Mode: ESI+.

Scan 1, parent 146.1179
s (> 25 %)	146.118 [precursor] / 130.087 [C6H12NO2+ loss of CH4] / 130.050 / 129.091 [C7H13O2+ loss of NH3] / 114.092 [C6H12NO+ loss of CH4O] / 100.112 [C6H14N+ loss of CH2O2] / 100.076 [C5H10NO+ loss of C2H6O] / 84.081 [C5H10N+ loss of C2H6O2] / 84.045 [C4H6NO+ loss of C3H10O] / 69.070 [C5H9+ loss of C2H7NO2]
m (5–25 %)	128.071 / 123.965 / 111.044 / 102.055 [C4H8NO2+ loss of C3H8] / 101.060 [C5H9O2+ loss of C2H7N] / 97.065 [C6H9O+ loss of CH7NO] / 96.081 [C6H10N+ loss of CH6O2] / 87.081 [C5H11O+ loss of C2H5NO] / 83.049 [C5H7O+ loss of C2H9NO] / 79.054 [C6H7+ loss of CH9NO2] / 72.081 [C4H10N+ loss of C3H6O2]
w (≤ 5 %)	70.074
Call: Ion formula C7H16NO2+; adduct and structure open. (p = 1.00). RT 30 s.

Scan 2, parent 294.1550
s (> 25 %)	259.118 [C12H19O6+ loss of H2O + NH3] / 123.081 / 115.076 [C6H11O2+ loss of C6H13NO5] / 113.060 [C6H9O2+ loss of C6H15NO5] / 109.065 [C7H9O+ loss of C5H15NO6] / 101.060 [C5H9O2+ loss of C7H15NO5] / 97.065 [C6H9O+ loss of C6H15NO6] / 95.049 [C6H7O+ loss of C6H17NO6] / 83.049 [C5H7O+]
m (5–25 %)	201.076 [C9H13O5+ loss of C3H11NO2] / 195.138 / 169.086 [C9H13O3+ loss of C3H11NO4] / 165.091 [C10H13O2+ loss of C2H11NO5] / 131.071 [C6H11O3+ loss of C6H13NO4] / 111.081 [C7H11O+ loss of C5H13NO6] / 111.044 [C6H7O2+ loss of C6H17NO5] / 99.044 [C5H7O2+ loss of C7H17NO5] / 85.065 [C5H9O+] / 85.028 [C4H5O2+] / 71.049 [C4H7O+] / 59.050 [C3H7O+] / 57.034 [C3H5O+]
Call: Likely formula C12H20O7 ([M+NH4]+, ion C12H24NO7+). (p = 0.98). RT 128 s.

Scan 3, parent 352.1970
s (> 25 %)	265.141 / 209.079 / 123.081 / 113.060 [C6H9O2+] / 101.060 [C5H9O2+] / 99.044 [C5H7O2+] / 97.065 [C6H9O+]
m (5–25 %)	149.060 [C9H9O2+] / 131.071 [C6H11O3+] / 121.065 [C8H9O+] / 115.076 [C6H11O2+] / 111.081 [C7H11O+] / 111.044 [C6H7O2+] / 109.065 [C7H9O+] / 95.086 [C7H11+] / 83.049 [C5H7O+] / 81.070 [C6H9+] / 79.054 [C6H7+] / 69.070 [C5H9+] / 59.050 [C3H7O+] / 57.034 [C3H5O+] / 55.055 [C4H7+]
Call: Likely formula C15H26O8 ([M+NH4]+, ion C15H30NO8+). (p = 0.90). RT 157 s.

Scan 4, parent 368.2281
s (> 25 %)	139.076 [C8H11O2+] / 131.070 [C6H11O3+] / 123.081 / 113.060 [C6H9O2+] / 111.081 [C7H11O+] / 101.060 [C5H9O2+] / 99.044 [C5H7O2+] / 97.065 [C6H9O+] / 95.086 [C7H11+] / 95.049 [C6H7O+] / 85.029 [C4H5O2+] / 73.065 [C4H9O+] / 59.050 [C3H7O+] / 57.034 [C3H5O+] / 55.055 [C4H7+]
m (5–25 %)	209.079 / 165.091 [C10H13O2+] / 125.060 [C7H9O2+] / 117.055 [C5H9O3+] / 93.070 [C7H9+] / 71.049 [C4H7O+] / 69.070 [C5H9+]
Call: Likely formula C16H30O8 ([M+NH4]+, ion C16H34NO8+). (p = 0.98). RT 178 s.

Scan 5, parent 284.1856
s (> 25 %)	249.149 [C15H21O3+ loss of H2O + NH3] / 209.118 [C12H17O3+ loss of C3H9NO] / 123.081 / 121.065 [C8H9O+ loss of C7H17NO3] / 113.060 [C6H9O2+ loss of C9H17NO2] / 109.065 [C7H9O+ loss of C8H17NO3] / 101.060 [C5H9O2+ loss of C10H17NO2] / 97.065 [C6H9O+ loss of C9H17NO3]
m (5–25 %)	267.159 [C15H23O4+ loss of NH3] / 203.144 [C14H19O+ loss of CH7NO3] / 167.107 [C10H15O2+ loss of C5H11NO2] / 165.091 [C10H13O2+ loss of C5H13NO2] / 153.055 [C8H9O3+ loss of C7H17NO] / 137.096 [C9H13O+ loss of C6H13NO3] / 125.060 [C7H9O2+ loss of C8H17NO2] / 121.101 / 115.076 [C6H11O2+ loss of C9H15NO2] / 111.081 [C7H11O+ loss of C8H15NO3] / 111.044 [C6H7O2+ loss of C9H19NO2] / 99.081 [C6H11O+ loss of C9H15NO3] / 99.044 [C5H7O2+ loss of C10H19NO2] / 95.086 [C7H11+ loss of C8H15NO4]
Call: Ion formula C15H26NO4+; adduct and structure open. (p = 1.00). RT 195 s.

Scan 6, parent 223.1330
s (> 25 %)	177.128 [C12H17O+ loss of CH2O2] / 159.117 [C12H15+ loss of CH2O2 + H2O] / 137.096 [C9H13O+ loss of C4H6O2] / 123.081 / 119.086 [C9H11+ loss of C4H8O3]
m (5–25 %)	179.107 [C11H15O2+ loss of C2H4O] / 167.143 [C11H19O+ loss of C2O2] / 165.091 [C10H13O2+ loss of C3H6O] / 163.112 [C11H15O+ loss of C2H4O2] / 149.096 [C10H13O+ loss of C3H6O2] / 135.117 [C10H15+ loss of C3H4O3] / 123.117 [C9H15+ loss of C4H4O3] / 121.101 / 113.964 / 113.060 [C6H9O2+ loss of C7H10O] / 111.044 [C6H7O2+ loss of C7H12O] / 109.101 [C8H13+ loss of C5H6O3] / 109.065 [C7H9O+ loss of C6H10O2] / 107.086 [C8H11+ loss of C5H8O3] / 99.044 [C5H7O2+ loss of C8H12O] / 95.086 [C7H11+ loss of C6H8O3] / 93.070 [C7H9+ loss of C6H10O3]
Call: Ion formula C13H19O3+; adduct and structure open. (p = 0.99). RT 212 s.

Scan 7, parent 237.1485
s (> 25 %)	179.107 [C11H15O2+ loss of C3H6O] / 137.096 [C9H13O+ loss of C5H8O2] / 123.081
m (5–25 %)	237.148 [precursor] / 219.138 [C14H19O2+ loss of H2O] / 181.086 [C10H13O3+ loss of C4H8] / 177.127 [C12H17O+ loss of C2H4O2] / 163.112 [C11H15O+ loss of C3H6O2] / 163.075 [C10H11O2+ loss of C4H10O] / 161.096 [C11H13O+ loss of C3H8O2] / 159.117 [C12H15+ loss of C2H6O3] / 135.117 [C10H15+ loss of C4H6O3] / 133.101 [C10H13+ loss of C4H8O3] / 125.096 [C8H13O+ loss of C6H8O2] / 121.101 / 119.086 [C9H11+ loss of C5H10O3] / 113.060 [C6H9O2+ loss of C8H12O] / 111.044 [C6H7O2+ loss of C8H14O] / 109.101 [C8H13+ loss of C6H8O3] / 109.065 [C7H9O+ loss of C7H12O2] / 107.086 [C8H11+ loss of C6H10O3] / 97.065 [C6H9O+ loss of C8H12O2]
Call: Ion formula C14H21O3+; adduct and structure open. (p = 1.00). RT 213 s.
Chance of each structure for C14H20O3 [M+H]+: CC(=O)C=C(C)C12OOC(C=C1C)CC2(C)C: 19% | CC(=O)C=C(C)C12OC1(C)C1OC1CC2(C)C: 5% | not listed: 76%

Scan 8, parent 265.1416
s (> 25 %)	265.141 [precursor]
m (5–25 %)	207.136 [C11H20NaO2+ loss of C2H2O2] / 169.086 [C9H13O3+ loss of C4H9NaO] / 167.107 [C10H15O2+ loss of C3H7NaO2] / 123.081 / 121.101 / 119.086 [C9H11+ loss of C4H11NaO4] / 109.065 [C7H9O+ loss of C6H13NaO3] / 107.086 [C8H11+ loss of C5H11NaO4] / 95.086 [C7H11+ loss of C6H11NaO4]
w (≤ 5 %)	208.139 / 189.128 [C13H17O+ loss of H5NaO3] / 149.133 [C11H17+ loss of C2H5NaO4] / 137.096 [C9H13O+ loss of C4H9NaO3] / 135.081 [C9H11O+ loss of C4H11NaO3] / 133.102 [C10H13+ loss of C3H9NaO4] / 125.096 [C8H13O+ loss of C5H9NaO3] / 123.117 [C9H15+ loss of C4H7NaO4] / 113.060 [C6H9O2+ loss of C7H13NaO2] / 109.101 [C8H13+ loss of C5H9NaO4] / 97.065 [C6H9O+ loss of C7H13NaO3] / 81.070 [C6H9+ loss of C7H13NaO4]
Call: Ion formula C13H22NaO4+; adduct and structure open. This ion alone may not settle the call. (p = 0.98). RT 227 s.

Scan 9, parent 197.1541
s (> 25 %)	161.132 [C12H17+ loss of 2 H2O] / 139.076 [C8H11O2+ loss of C4H10] / 137.096 [C9H13O+ loss of C3H8O] / 123.117 [C9H15+ loss of C3H6O2] / 123.081 / 121.101 / 109.101 [C8H13+ loss of C4H8O2] / 95.086 [C7H11+ loss of C5H10O2]
m (5–25 %)	179.143 [C12H19O+ loss of H2O] / 179.107 / 158.003 / 153.139 / 151.148 [C11H19+ loss of CH2O2] / 151.112 [C10H15O+ loss of C2H6O] / 119.086 [C9H11+ loss of C3H10O2] / 107.086 [C8H11+ loss of C4H10O2] / 101.060 [C5H9O2+ loss of C7H12] / 97.065 [C6H9O+ loss of C6H12O] / 93.070 [C7H9+ loss of C5H12O2] / 81.070 [C6H9+ loss of C6H12O2] / 69.070 [C5H9+ loss of C7H12O2] / 57.034 [C3H5O+ loss of C9H16O]
Call: Ion formula C12H21O2+; adduct and structure open. (p = 1.00). RT 228 s.

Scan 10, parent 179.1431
s (> 25 %)	137.096 [C9H13O+ loss of C3H6] / 123.081 / 121.101
m (5–25 %)	179.143 [precursor] / 161.132 [C12H17+ loss of H2O] / 161.096 / 139.076 / 135.117 [C10H15+ loss of C2H4O] / 133.102 [C10H13+ loss of C2H6O] / 121.065 [C8H9O+ loss of C4H10] / 119.086 [C9H11+ loss of C3H8O] / 111.968 / 109.101 [C8H13+ loss of C4H6O] / 107.086 [C8H11+ loss of C4H8O] / 105.070 [C8H9+ loss of C4H10O] / 95.086 [C7H11+ loss of C5H8O] / 93.070 [C7H9+ loss of C5H10O]
w (≤ 5 %)	136.089 / 135.081 [C9H11O+ loss of C3H8] / 123.117 [C9H15+ loss of C3H4O] / 122.105 / 81.070 [C6H9+ loss of C6H10O]
Call: Ion formula C12H19O+; adduct and structure open. (p = 1.00). RT 228 s.

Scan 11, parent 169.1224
s (> 25 %)	151.112 [C10H15O+ loss of H2O] / 125.108 / 123.117 [C9H15+ loss of CH2O2] / 123.081 / 113.060 [C6H9O2+ loss of C4H8] / 111.081 [C7H11O+ loss of C3H6O] / 109.065 [C7H9O+ loss of C3H8O] / 100.112 / 99.081 [C6H11O+ loss of C4H6O] / 95.086 [C7H11+ loss of C3H6O2] / 81.070 [C6H9+ loss of C4H8O2]
m (5–25 %)	146.030 / 142.147 / 140.131 / 124.112 / 111.044 [C6H7O2+ loss of C4H10] / 109.101 [C8H13+ loss of C2H4O2] / 107.086 [C8H11+ loss of C2H6O2] / 93.070 [C7H9+ loss of C3H8O2] / 83.086 [C6H11+ loss of C4H6O2] / 67.055 [C5H7+ loss of C5H10O2] / 55.055 [C4H7+ loss of C6H10O2]
Call: Likely formula C10H16O2 ([M+H]+, ion C10H17O2+). (p = 0.97). RT 232 s.

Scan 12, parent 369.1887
s (> 25 %)	369.189 [precursor] / 177.089 [C9H14NaO2+ loss of C8H16O5] / 123.081 / 123.042 [C5H8NaO2+] / 121.102 / 99.044 [C5H7O2+] / 97.065 [C6H9O+] / 95.086 [C7H11+]
m (5–25 %)	183.063 [C7H12NaO4+ loss of C10H18O3] / 179.107 [C11H15O2+ loss of C6H15NaO5] / 167.068 [C7H12NaO3+] / 139.112 [C9H15O+] / 139.076 [C8H11O2+] / 137.097 [C9H13O+] / 114.091 / 113.060 [C6H9O2+] / 111.081 [C7H11O+] / 109.101 [C8H13+] / 109.065 [C7H9O+] / 107.086 [C8H11+] / 101.060 [C5H9O2+] / 74.097
Call: Ion formula C17H30NaO7+; adduct and structure open. This ion alone may not settle the call. (p = 0.91). RT 243 s.

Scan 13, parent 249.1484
s (> 25 %)	249.148 [precursor] / 123.081 / 121.101 / 111.044 [C6H7O2+ loss of C9H14O] / 59.050 [C3H7O+ loss of C12H14O2]
m (5–25 %)	231.139 [C15H19O2+ loss of H2O] / 207.138 [C13H19O2+ loss of C2H2O] / 189.128 [C13H17O+ loss of C2H4O2] / 185.133 [C14H17+ loss of CH2O2 + H2O] / 175.112 [C12H15O+ loss of C3H6O2] / 161.133 [C12H17+ loss of C3H4O3] / 157.102 [C12H13+ loss of C3H8O3] / 145.102 [C11H13+ loss of C4H8O3] / 137.097 [C9H13O+ loss of C6H8O2] / 133.101 [C10H13+ loss of C5H8O3] / 119.086 [C9H11+ loss of C6H10O3] / 113.060 [C6H9O2+ loss of C9H12O] / 111.081 [C7H11O+ loss of C8H10O2] / 109.101 [C8H13+ loss of C7H8O3] / 107.086 [C8H11+ loss of C7H10O3] / 97.065 [C6H9O+ loss of C9H12O2] / 95.086 [C7H11+ loss of C8H10O3]
Call: Ion formula C15H21O3+; adduct and structure open. (p = 1.00). RT 247 s.

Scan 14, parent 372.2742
s (> 25 %)	169.086 [C9H13O3+] / 137.097 [C9H13O+] / 127.076 [C7H11O2+] / 125.096 [C8H13O+] / 123.117 [C9H15+] / 123.081 / 121.101 / 113.060 [C6H9O2+] / 111.081 [C7H11O+] / 109.101 [C8H13+] / 109.065 [C7H9O+] / 107.086 [C8H11+] / 101.060 [C5H9O2+] / 99.081 [C6H11O+] / 99.044 [C5H7O2+] / 97.065 [C6H9O+] / 95.086 [C7H11+] / 90.977 / 74.097 / 69.070 [C5H9+]
m (5–25 %)	141.091 [C8H13O2+] / 139.076 [C8H11O2+]
Call: Ion formula C20H38NO5+; adduct and structure open. (p = 1.00). RT 267 s.

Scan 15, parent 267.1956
s (> 25 %)	267.196 [precursor] / 249.185 [C16H25O2+ loss of H2O] / 169.086 / 149.133 [C11H17+ loss of C5H10O3] / 135.117 [C10H15+ loss of C6H12O3] / 133.102 [C10H13+ loss of C6H14O3] / 123.117 [C9H15+ loss of C7H12O3] / 123.081 / 121.101 / 119.086 [C9H11+ loss of C7H16O3] / 111.081 [C7H11O+ loss of C9H16O2] / 109.101 [C8H13+ loss of C8H14O3] / 109.065 [C7H9O+ loss of C9H18O2] / 107.086 [C8H11+ loss of C8H16O3] / 97.101 [C7H13+ loss of C9H14O3] / 97.065 [C6H9O+ loss of C10H18O2] / 95.086 [C7H11+ loss of C9H16O3] / 95.049 [C6H7O+ loss of C10H20O2] / 83.086 [C6H11+ loss of C10H16O3] / 81.070 [C6H9+ loss of C10H18O3] / 69.070 [C5H9+ loss of C11H18O3]
m (5–25 %)	80.948
Call: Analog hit: FA 18:1;O2 | [M+H-H2O]+ | delta -30.0470 | -C2H6. That gives C16H27O3+. The scaffold is a hypothesis. RT 269 s.

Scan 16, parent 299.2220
s (> 25 %)	282.279 / 265.216 / 263.201 [C17H27O2+ loss of 2 H2O] / 245.190 [C17H25O+ loss of 3 H2O] / 137.097 [C9H13O+ loss of C8H18O3] / 135.117 [C10H15+ loss of C7H16O4] / 123.117 [C9H15+ loss of C8H16O4] / 123.080 / 121.101 / 113.060 [C6H9O2+ loss of C11H22O2] / 111.081 [C7H11O+ loss of C10H20O3] / 109.101 [C8H13+ loss of C9H18O4] / 107.085 [C8H11+ loss of C9H20O4] / 97.065 [C6H9O+] / 95.086 [C7H11+] / 83.086 [C6H11+] / 81.070 [C6H9+] / 69.070 [C5H9+]
m (5–25 %)	281.211 [C17H29O3+ loss of H2O] / 155.107 [C9H15O2+ loss of C8H16O2] / 149.132 [C11H17+ loss of C6H14O4] / 89.060
Call: Likely formula C17H30O4 ([M+H]+, ion C17H31O4+). (p = 0.81). RT 287 s.

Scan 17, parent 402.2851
s (> 25 %)	123.117 [C9H15+] / 123.081 / 121.101 / 115.076 [C6H11O2+] / 113.060 [C6H9O2+] / 111.081 [C7H11O+] / 109.101 [C8H13+] / 101.060 [C5H9O2+] / 99.081 [C6H11O+] / 99.044 [C5H7O2+] / 97.065 [C6H9O+] / 95.086 [C7H11+] / 83.086 [C6H11+] / 69.070 [C5H9+] / 55.055 [C4H7+]
m (5–25 %)	149.133 [C11H17+] / 141.091 [C8H13O2+] / 137.097 [C9H13O+] / 107.086 [C8H11+] / 81.070 [C6H9+] / 67.055 [C5H7+] / 57.034 [C3H5O+]
Call: Likely formula C21H36O6 ([M+NH4]+, ion C21H40NO6+). (p = 0.90). RT 290 s.

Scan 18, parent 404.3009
s (> 25 %)	317.245 / 261.221 [C18H29O+ loss of C3H13NO5] / 243.211 [C18H27+ loss of C3H15NO6] / 229.144 [C12H21O4+ loss of C9H21NO2] / 135.117 [C10H15+] / 131.086 [C10H11+] / 123.081 / 121.101 / 119.086 [C9H11+] / 111.081 [C7H11O+] / 109.101 [C8H13+] / 107.085 [C8H11+] / 101.060 [C5H9O2+] / 99.081 [C6H11O+] / 97.065 [C6H9O+] / 95.086 [C7H11+] / 93.070 [C7H9+] / 83.086 [C6H11+] / 81.070 [C6H9+] / 79.054 [C6H7+] / 69.070 [C5H9+] / 67.055 [C5H7+]
Call: Likely formula C21H38O6 ([M+NH4]+, ion C21H42NO6+). (p = 0.96). RT 312 s.

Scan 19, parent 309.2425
s (> 25 %)	155.107 / 109.101 [C8H13+] / 97.101 [C7H13+] / 95.086 [C7H11+] / 83.086 [C6H11+] / 69.070 [C5H9+]
m (5–25 %)	175.149 [C13H19+ loss of C6H14O3] / 161.133 [C12H17+ loss of C7H16O3] / 137.096 [C9H13O+ loss of C10H20O2] / 123.117 [C9H15+ loss of C10H18O3] / 123.081 / 121.102 / 119.086 [C9H11+ loss of C10H22O3] / 113.060 / 111.117 [C8H15+ loss of C11H18O3] / 111.081 [C7H11O+ loss of C12H22O2] / 107.086 [C8H11+] / 90.977 / 81.070 [C6H9+] / 71.086 [C5H11+] / 57.070 [C4H9+] / 55.055
Call: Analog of FA 18:2; mass difference +27.9949, +CO. Ion C19H33O3+, neutral C19H32O3. The link is tentative. RT 314 s.

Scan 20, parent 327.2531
s (> 25 %)	263.237 [C18H31O+ loss of CH2O2 + H2O] / 155.107 [C9H15O2+ loss of C10H20O2] / 137.096 [C9H13O+ loss of C10H22O3] / 121.101 / 111.117 [C8H15+] / 109.101 [C8H13+] / 97.101 [C7H13+] / 95.086 [C7H11+] / 83.086 [C6H11+] / 69.070 [C5H9+]
m (5–25 %)	245.227 [C18H29+ loss of CH6O4] / 193.159 [C13H21O+ loss of C6H14O3] / 179.143 [C12H19O+ loss of C7H16O3] / 161.132 [C12H17+ loss of C7H18O4] / 123.117 [C9H15+] / 113.060 [C6H9O2+] / 111.081 [C7H11O+] / 107.086 [C8H11+] / 81.070 [C6H9+] / 71.086 [C5H11+] / 57.070 [C4H9+] / 55.055 [C4H7+]
Call: Ion formula C19H35O4+; adduct and structure open. (p = 1.00). RT 315 s.

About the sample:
Organism: Mus musculus
Acquired on: Q Exactive
Sample metadata: material: feces; treatment: mono-colonized with Lactobacillus gasseri
Study: Mono-Colonized GF Reporter Mice
